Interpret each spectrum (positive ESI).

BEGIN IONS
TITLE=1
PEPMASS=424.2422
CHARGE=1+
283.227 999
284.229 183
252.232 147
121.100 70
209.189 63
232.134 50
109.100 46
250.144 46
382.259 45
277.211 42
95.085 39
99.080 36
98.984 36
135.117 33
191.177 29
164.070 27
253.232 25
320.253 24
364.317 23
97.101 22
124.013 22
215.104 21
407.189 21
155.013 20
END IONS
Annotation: Fragment formulas: 283.227 C17H31O3+, 252.232 C16H30NO+. Level 3: LPE 14:1 | C19H38NO7P | [M+H]+. Double-bond position and branching are not determined. Eluted at 534 s.

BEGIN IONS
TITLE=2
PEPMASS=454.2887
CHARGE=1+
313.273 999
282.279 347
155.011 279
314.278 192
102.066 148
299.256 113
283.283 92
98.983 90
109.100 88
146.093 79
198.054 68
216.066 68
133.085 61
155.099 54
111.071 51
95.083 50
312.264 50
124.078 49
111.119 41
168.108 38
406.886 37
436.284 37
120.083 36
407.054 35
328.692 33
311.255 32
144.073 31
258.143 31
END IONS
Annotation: Main product ions: 313.273 C19H37O3+, 299.256 C18H35O3+, 282.279 C18H36NO+, 133.085 C6H13O3+, 109.100 C8H13+, 98.983 H4O4P+. Fragments are those of a lysophosphatidylethanolamine. Mass fits LPE 16:0, C21H44NO7P, as [M+H]+. Branching and the place of the chain on the backbone are not determined. Eluted at 642 s.

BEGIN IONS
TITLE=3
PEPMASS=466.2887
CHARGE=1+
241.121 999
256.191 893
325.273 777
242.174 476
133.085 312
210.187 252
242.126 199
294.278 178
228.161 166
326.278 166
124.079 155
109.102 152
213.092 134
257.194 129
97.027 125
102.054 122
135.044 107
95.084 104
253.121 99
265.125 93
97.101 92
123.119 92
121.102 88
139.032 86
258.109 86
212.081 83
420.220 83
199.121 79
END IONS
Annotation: Lipid: LPE 17:1 (C22H44NO7P, [M+H]+). Eluted at 607 s.

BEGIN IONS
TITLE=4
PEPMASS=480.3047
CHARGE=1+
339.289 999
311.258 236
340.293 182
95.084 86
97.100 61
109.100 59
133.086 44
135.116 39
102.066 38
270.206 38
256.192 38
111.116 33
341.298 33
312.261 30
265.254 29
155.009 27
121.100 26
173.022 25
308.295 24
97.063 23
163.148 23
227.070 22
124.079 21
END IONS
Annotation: Assigned ions: 339.289 C21H39O3+, 311.258 C19H35O3+, 133.086 C6H13O3+, 109.100 C8H13+, 97.100 C7H13+, 95.084 C7H11+. [M+H]+ of LPE 18:1, C23H46NO7P (rule-based lipid annotation). Eluted at 642 s.

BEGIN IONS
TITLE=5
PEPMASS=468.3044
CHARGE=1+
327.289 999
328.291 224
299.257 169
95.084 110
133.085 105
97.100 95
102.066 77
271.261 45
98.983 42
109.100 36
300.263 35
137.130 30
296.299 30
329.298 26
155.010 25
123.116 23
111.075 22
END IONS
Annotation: Fragments are those of a lysophosphatidylethanolamine. Mass fits LPE 17:0, C22H46NO7P, as [M+H]+. Eluted at 649 s.

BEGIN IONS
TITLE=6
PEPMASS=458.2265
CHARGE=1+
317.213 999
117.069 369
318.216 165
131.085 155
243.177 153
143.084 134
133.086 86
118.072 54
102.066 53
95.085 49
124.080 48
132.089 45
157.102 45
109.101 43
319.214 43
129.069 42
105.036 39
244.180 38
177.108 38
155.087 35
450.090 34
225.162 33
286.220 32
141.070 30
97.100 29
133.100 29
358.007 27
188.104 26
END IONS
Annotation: Main product ions: 317.213 C20H29O3+, 143.084 C11H11+, 131.085 C10H11+, 117.069 C9H9+. [M+H]+ of LPE 17:5, C22H36NO7P (rule-based lipid annotation). Eluted at 512 s.

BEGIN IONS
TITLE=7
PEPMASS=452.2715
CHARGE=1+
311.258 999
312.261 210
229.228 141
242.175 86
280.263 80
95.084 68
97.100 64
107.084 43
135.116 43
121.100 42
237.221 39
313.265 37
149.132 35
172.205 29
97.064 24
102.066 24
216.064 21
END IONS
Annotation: Fragment formulas: 311.258 C19H35O3+, 242.175 C13H24NO3+. LPE 16:1, C21H42NO7P, [M+H]+; lysophosphatidylethanolamine by its class-specific fragments. Double-bond position and branching are not determined. Eluted at 583 s.

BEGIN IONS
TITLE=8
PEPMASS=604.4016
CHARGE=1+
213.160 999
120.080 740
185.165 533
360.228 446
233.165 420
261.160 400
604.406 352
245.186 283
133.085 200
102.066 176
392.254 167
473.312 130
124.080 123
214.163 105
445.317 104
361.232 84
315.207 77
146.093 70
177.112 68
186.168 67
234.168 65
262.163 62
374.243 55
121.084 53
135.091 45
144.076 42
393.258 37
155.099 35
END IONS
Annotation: Fragment formulas: 360.228 C20H30N3O3+, 233.165 C14H21N2O+, 213.160 C11H21N2O2+, 185.165 C10H21N2O+, 120.080 C8H10N+, 102.066 C3H8N3O+. Ion C32H54N5O6+, likely [M+H]+ of C32H53N5O6; structure open. Confidence 0.99. Eluted at 475 s.

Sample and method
Organism or sample type: Photorhabdus or Xenorhabdus
MS platform: impact
Preparation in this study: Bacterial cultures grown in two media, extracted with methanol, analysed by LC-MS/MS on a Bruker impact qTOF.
Material: bacterial culture extract
Method: Bruker impact qTOF LC-MS/MS
Extract: methanol
Study: PhotoXeno Thai screen
